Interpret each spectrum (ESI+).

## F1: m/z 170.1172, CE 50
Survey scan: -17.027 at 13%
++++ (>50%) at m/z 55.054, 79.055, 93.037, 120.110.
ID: The ion is C9H16NO2+. RT 4.7 min.
Peak assignments: 55.054: C4H7+ | 79.055: C6H7+ loss of C3H9NO2

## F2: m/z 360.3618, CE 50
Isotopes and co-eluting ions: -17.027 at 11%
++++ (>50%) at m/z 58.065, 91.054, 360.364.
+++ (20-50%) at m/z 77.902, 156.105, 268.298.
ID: The ion is C25H46N+. Likely class: Benzene and substituted derivatives. RT 4.8 min.
Peak assignments: 58.065: C3H8N+ | 91.054: C7H7+ | 360.364: C25H46N+ precursor

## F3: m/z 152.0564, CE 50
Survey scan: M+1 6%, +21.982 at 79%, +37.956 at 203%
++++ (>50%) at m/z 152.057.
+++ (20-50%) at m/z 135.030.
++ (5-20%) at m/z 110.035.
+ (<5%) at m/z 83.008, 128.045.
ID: The ion is C5H6N5O+. Likely class: Imidazopyrimidines. RT 4.8 min.
Peak assignments: 110.035: C4H4N3O+ loss of CH2N2 | 135.030: C5H3N4O+ loss of NH3 | 152.057: C5H6N5O+ precursor

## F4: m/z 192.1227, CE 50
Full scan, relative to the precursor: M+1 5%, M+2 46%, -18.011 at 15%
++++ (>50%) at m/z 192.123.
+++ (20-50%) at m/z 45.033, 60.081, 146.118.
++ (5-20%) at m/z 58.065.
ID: The ion is C8H18NO4+. RT 4.8 min.
Peak assignments: 45.033: C2H5O+ | 58.065: C3H8N+ | 60.081: C3H10N+ | 146.118: C7H16NO2+ loss of CH2O2 | 192.123: C8H18NO4+ precursor

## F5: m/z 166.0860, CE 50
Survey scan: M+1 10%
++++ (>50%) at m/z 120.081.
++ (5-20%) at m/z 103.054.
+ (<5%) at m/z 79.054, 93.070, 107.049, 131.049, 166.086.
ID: Neutral formula C9H11NO2 ([M+H]+); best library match Phenylalanine, SMILES NC(Cc1ccccc1)C(=O)O. (Organic acids and derivatives > Carboxylic acids and derivatives). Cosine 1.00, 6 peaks. RT 4.9 min.
Peak assignments: 79.054: C6H7+ loss of C3H5NO2 | 93.070: C7H9+ loss of C2H3NO2 | 103.054: C8H7+ loss of CH5NO2 | 107.049: C7H7O+ loss of C2H5NO | 120.081: C8H10N+ loss of CH2O2 | 131.049: C9H7O+ loss of H2O + NH3 | 166.086: C9H12NO2+ precursor

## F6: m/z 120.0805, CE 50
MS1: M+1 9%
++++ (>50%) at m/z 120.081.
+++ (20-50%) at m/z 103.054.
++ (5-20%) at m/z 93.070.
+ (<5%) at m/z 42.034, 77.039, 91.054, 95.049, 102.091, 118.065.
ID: The ion is C8H10N+. Possibly formed in the source. RT 4.9 min.
Peak assignments: 42.034: C2H4N+ loss of C6H6 | 77.039: C6H5+ loss of C2H5N | 91.054: C7H7+ loss of CH3N | 93.070: C7H9+ loss of HCN | 103.054: C8H7+ loss of NH3 | 120.081: C8H10N+ precursor

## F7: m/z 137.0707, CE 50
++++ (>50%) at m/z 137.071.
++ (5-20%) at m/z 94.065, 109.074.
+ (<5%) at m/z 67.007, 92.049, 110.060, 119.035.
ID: The ion is C7H9N2O+. RT 4.9 min.
Peak assignments: 92.049: C6H6N+ loss of CH3NO | 94.065: C6H8N+ loss of HNCO | 110.060: C6H8NO+ loss of HCN | 137.071: C7H9N2O+ precursor

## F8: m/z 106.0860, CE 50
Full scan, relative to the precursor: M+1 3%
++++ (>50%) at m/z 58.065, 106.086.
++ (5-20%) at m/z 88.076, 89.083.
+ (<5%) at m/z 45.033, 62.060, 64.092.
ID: Ion C4H12NO2+, likely [M+H]+ of C4H11NO2; structure open. RT 4.9 min.
Peak assignments: 58.065: C3H8N+ loss of CH4O2 | 88.076: C4H10NO+ loss of H2O | 106.086: C4H12NO2+ precursor
Structure candidates for C4H11NO2 [M+H]+, most likely first: 2-hydroxy-N,N-dimethylethanamine oxide, C[N+](C)([O-])CCO, p=0.49 | none of these, p=0.51

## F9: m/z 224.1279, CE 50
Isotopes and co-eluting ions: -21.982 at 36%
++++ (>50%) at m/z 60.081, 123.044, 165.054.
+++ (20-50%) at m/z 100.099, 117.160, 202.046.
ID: The ion is C12H18NO3+. RT 5.0 min.
Peak assignments: 60.081: C3H10N+ | 123.044: C7H7O2+ | 165.054: C9H9O3+ loss of C3H9N
Structure candidates for C12H18NO3 [M]+, most likely first: tyrosine betaine, C[N+](C)(C)C(Cc1ccc(O)cc1)C(=O)O, p=0.16 | none of these, p=0.84

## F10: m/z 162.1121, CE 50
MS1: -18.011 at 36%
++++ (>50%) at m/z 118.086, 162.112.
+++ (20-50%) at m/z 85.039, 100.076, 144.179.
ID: The ion is C7H16NO3+. RT 5.1 min.
Peak assignments: 100.076: C5H10NO+ loss of C2H6O2 | 118.086: C5H12NO2+ loss of C2H4O | 162.112: C7H16NO3+ precursor

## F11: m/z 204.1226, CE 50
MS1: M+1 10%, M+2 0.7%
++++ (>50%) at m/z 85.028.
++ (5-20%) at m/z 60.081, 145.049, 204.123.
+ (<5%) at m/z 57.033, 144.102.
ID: The ion is C9H18NO4+. Likely class: Carboxylic acids and derivatives. RT 5.1 min.
Peak assignments: 60.081: C3H10N+ | 85.028: C4H5O2+ | 145.049: C6H9O4+ loss of C3H9N | 204.123: C9H18NO4+ precursor

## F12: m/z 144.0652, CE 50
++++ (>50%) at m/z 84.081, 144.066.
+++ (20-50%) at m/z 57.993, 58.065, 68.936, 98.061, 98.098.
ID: The ion is C6H10NO3+. RT 5.1 min.
Peak assignments: 57.993: CNO2+ loss of C5H10O | 58.065: C3H8N+ loss of C3H2O3 | 98.061: C5H8NO+ loss of CH2O2 | 144.066: C6H10NO3+ precursor

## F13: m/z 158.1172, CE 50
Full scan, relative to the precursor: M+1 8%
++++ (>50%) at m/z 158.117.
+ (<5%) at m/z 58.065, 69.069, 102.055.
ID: Ion C8H16NO2+, likely [M+H]+ of C8H15NO2; structure open. RT 5.1 min.
Peak assignments: 58.065: C3H8N+ | 69.069: C5H9+ loss of C3H7NO2 | 102.055: C4H8NO2+ loss of C4H8 | 158.117: C8H16NO2+ precursor

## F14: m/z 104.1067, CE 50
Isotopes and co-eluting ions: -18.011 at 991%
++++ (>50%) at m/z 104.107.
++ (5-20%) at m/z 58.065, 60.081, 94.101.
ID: The ion is C5H14NO+. Likely class: Organonitrogen compounds. RT 5.3 min.
Peak assignments: 58.065: C3H8N+ loss of C2H6O | 60.081: C3H10N+ loss of C2H4O | 104.107: C5H14NO+ precursor

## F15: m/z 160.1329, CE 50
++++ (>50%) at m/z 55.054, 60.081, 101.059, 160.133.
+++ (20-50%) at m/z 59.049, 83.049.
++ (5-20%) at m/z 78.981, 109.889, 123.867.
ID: The ion is C8H18NO2+. RT 5.3 min.
Peak assignments: 55.054: C4H7+ | 59.049: C3H7O+ | 60.081: C3H10N+ | 83.049: C5H7O+ loss of C3H11NO | 101.059: C5H9O2+ loss of C3H9N | 160.133: C8H18NO2+ precursor

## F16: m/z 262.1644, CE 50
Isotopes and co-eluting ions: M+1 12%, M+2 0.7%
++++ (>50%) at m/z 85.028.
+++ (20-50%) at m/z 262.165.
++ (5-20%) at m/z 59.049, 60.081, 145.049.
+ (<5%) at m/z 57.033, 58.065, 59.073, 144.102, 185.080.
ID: Fragments are those of a acylcarnitine. Mass fits CAR 5:0;O, C12H23NO5, as [M+H]+. RT 5.3 min.
Peak assignments: 59.049: C3H7O+ | 60.081: C3H10N+ | 85.028: C4H5O2+ | 145.049: C6H9O4+ | 262.165: C12H24NO5+ precursor

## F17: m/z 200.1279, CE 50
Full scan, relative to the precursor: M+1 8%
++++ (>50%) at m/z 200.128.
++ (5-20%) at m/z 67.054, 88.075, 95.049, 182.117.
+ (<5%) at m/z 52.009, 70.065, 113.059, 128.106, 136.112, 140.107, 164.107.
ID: Ion C10H18NO3+, likely [M+H]+ of C10H17NO3; structure open. RT 5.3 min.
Peak assignments: 67.054: C5H7+ | 70.065: C4H8N+ | 88.075: C4H10NO+ | 95.049: C6H7O+ | 113.059: C6H9O2+ loss of C4H9NO | 128.106: C7H14NO+ loss of C3H4O2 | 136.112: C9H14N+ loss of CH2O2 + H2O | 140.107: C8H14NO+ loss of C2H4O2 | 164.107: C10H14NO+ loss of 2 H2O | 182.117: C10H16NO2+ loss of H2O | 200.128: C10H18NO3+ precursor

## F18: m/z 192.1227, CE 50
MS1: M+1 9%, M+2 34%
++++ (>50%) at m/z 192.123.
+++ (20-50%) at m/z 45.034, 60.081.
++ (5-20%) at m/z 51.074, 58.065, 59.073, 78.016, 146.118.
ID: The ion is C8H18NO4+. RT 5.4 min.
Peak assignments: 45.034: C2H5O+ | 58.065: C3H8N+ | 60.081: C3H10N+ | 146.118: C7H16NO2+ loss of CH2O2 | 192.123: C8H18NO4+ precursor

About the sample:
Source: Homo sapiens (uninfected)
Mass spectrometer: Thermo Orbitrap Exploris 240
Sample: time: 12 h; treatment: vehicle (DMSO); health: uninfected; material: red blood cells; chromatography: HILIC; Atlantis Premier BEH Z-HILIC (100 x 2.1mm, 1.7um)
Data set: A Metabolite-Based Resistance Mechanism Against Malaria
